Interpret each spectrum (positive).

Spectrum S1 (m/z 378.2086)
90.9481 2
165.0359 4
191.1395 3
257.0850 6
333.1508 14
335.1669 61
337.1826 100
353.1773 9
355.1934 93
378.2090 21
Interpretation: Not annotated. It comes off at 7.8 min.

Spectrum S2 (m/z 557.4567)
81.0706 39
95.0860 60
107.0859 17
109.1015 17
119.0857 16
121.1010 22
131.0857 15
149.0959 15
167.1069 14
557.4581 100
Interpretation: Main product ions: 95.0860 C7H11+, 81.0706 C6H9+. The ion is C36H61O4+. (p = 0.99). It comes off at 7.9 min.

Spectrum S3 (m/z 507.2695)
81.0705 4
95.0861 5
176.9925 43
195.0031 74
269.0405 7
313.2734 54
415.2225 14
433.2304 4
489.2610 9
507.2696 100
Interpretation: Lipid LPG 16:0 (C22H45O9P, [M+Na]+); chains and positions are not fixed. (p = 0.93). It comes off at 8.0 min.

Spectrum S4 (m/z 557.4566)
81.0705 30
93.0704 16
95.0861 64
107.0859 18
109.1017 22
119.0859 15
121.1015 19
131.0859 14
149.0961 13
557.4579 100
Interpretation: Assigned ions: 119.0859 C9H11+, 109.1017 C8H13+, 107.0859 C8H11+, 95.0861 C7H11+, 93.0704 C7H9+, 81.0705 C6H9+. The ion is C36H61O4+. Likely class: Fatty Acyls. (p = 1.00). It comes off at 8.0 min.

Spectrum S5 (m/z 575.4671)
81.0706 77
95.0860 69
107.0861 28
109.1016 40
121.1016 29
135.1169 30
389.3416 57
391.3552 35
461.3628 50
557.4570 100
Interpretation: Best ion formula, uncertain: C36H63O5+. This ion alone may not settle the call. (p = 0.81). It comes off at 8.1 min.

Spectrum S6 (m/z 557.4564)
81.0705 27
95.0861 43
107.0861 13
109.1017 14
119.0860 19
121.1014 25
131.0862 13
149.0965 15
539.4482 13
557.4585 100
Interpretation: Assigned ions: 149.0965 C10H13O+, 119.0860 C9H11+, 95.0861 C7H11+, 81.0705 C6H9+. The ion is C36H61O4+. (p = 0.99). It comes off at 8.1 min.

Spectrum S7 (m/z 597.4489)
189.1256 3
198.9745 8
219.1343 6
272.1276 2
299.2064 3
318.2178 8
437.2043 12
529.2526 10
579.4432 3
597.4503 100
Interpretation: No annotation. It comes off at 8.1 min.

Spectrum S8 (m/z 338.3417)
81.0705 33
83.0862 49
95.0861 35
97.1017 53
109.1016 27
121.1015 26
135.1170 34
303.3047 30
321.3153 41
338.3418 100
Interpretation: The ion is C22H44NO+. Likely class: Fatty Acyls. Possibly formed in the source. (p = 1.00). It comes off at 8.2 min.

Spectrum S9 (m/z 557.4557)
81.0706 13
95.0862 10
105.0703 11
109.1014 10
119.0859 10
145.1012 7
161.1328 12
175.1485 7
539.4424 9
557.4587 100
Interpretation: Best ion formula, uncertain: C36H61O4+. (p = 0.70). It comes off at 8.3 min.

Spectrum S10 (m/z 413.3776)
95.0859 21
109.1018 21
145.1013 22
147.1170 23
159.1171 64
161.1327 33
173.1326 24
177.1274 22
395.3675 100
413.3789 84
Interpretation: Assigned ions: 395.3675 C29H47+, 173.1326 C13H17+, 161.1327 C12H17+, 159.1171 C12H15+. The ion is C29H49O+. (p = 1.00). It comes off at 8.4 min.

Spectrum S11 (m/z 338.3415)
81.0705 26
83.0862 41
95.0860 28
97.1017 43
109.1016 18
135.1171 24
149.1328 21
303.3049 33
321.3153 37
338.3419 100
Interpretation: Peaks explained: 321.3153 C22H41O+, 303.3049 C22H39+, 97.1017 C7H13+, 83.0862 C6H11+. Likely formula C22H43NO ([M+H]+, ion C22H44NO+). (p = 0.97). It comes off at 8.4 min.

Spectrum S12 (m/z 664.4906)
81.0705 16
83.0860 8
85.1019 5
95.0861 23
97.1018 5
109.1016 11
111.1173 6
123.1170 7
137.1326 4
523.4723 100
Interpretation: phosphatidylethanolamine; PE 30:0; C35H70NO8P; [M+H]+. It comes off at 8.7 min.

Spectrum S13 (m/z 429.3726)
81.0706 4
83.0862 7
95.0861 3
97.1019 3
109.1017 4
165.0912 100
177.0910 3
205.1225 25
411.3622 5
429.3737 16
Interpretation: The ion is C29H49O2+. Likely class: Prenol lipids. (p = 0.99). It comes off at 8.7 min.

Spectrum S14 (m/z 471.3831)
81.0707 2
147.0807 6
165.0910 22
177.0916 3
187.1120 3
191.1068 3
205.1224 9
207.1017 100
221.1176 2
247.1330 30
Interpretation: The ion is C31H51O3+. Likely class: Prenol lipids. (p = 1.00). It comes off at 9.0 min.

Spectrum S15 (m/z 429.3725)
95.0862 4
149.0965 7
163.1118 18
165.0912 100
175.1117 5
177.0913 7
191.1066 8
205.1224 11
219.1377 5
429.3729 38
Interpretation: The ion is C29H49O2+. Likely class: Prenol lipids. (p = 0.99). It comes off at 9.0 min.

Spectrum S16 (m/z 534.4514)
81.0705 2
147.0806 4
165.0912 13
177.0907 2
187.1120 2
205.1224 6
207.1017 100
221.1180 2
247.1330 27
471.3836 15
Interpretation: Fragments: 471.3836 C31H51O3+, 247.1330 C15H19O3+, 207.1017 C12H15O3+, 205.1224 C13H17O2+, 165.0912 C10H13O2+, 147.0806 C10H11O+. The ion is C33H60NO4+. Likely class: Prenol lipids. (p = 0.99). It comes off at 9.0 min.

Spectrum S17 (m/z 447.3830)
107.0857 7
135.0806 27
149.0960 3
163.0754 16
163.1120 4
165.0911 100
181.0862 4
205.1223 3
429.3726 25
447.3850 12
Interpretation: The ion is C29H51O3+. Likely class: Prenol lipids. (p = 1.00). It comes off at 9.2 min.

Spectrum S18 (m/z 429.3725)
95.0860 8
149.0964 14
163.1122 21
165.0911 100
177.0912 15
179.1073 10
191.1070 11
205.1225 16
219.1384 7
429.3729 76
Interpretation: The ion is C29H49O2+. Likely class: Prenol lipids. (p = 0.98). It comes off at 9.3 min.

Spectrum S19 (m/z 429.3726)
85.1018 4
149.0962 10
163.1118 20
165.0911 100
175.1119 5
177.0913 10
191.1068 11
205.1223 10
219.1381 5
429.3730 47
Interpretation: The ion is C29H49O2+. Likely class: Prenol lipids. (p = 0.99). It comes off at 9.4 min.

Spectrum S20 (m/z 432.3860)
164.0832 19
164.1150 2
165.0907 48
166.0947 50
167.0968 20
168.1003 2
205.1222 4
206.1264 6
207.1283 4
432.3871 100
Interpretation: Not annotated. It comes off at 9.4 min.

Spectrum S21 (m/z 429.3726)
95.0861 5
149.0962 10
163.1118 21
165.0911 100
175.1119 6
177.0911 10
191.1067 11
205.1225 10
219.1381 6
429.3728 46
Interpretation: The ion is C29H49O2+. Likely class: Prenol lipids. (p = 0.99). It comes off at 9.5 min.

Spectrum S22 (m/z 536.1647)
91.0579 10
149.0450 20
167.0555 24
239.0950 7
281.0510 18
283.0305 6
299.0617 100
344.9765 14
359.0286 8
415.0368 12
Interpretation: Unassigned. It comes off at 9.5 min.

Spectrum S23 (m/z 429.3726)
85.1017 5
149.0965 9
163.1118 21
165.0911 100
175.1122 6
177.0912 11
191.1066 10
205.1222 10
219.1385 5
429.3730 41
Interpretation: Main product ions: 165.0911 C10H13O2+, 163.1118 C11H15O+. The ion is C29H49O2+. Likely class: Prenol lipids. (p = 0.96). It comes off at 9.6 min.

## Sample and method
Species: Mus musculus
MS platform: Q Exactive
Study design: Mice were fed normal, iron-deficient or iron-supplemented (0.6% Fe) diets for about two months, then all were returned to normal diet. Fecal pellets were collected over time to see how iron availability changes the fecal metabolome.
Health: healthy
Method: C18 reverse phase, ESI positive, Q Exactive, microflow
Treatment: iron-supplemented diet (0.6% Fe)
Time: day 4
Diet phase: returned to normal diet
Material: feces
Extract: methanol-water (4:1)
Study: 09182020 Mouse diet study microflow
Accession: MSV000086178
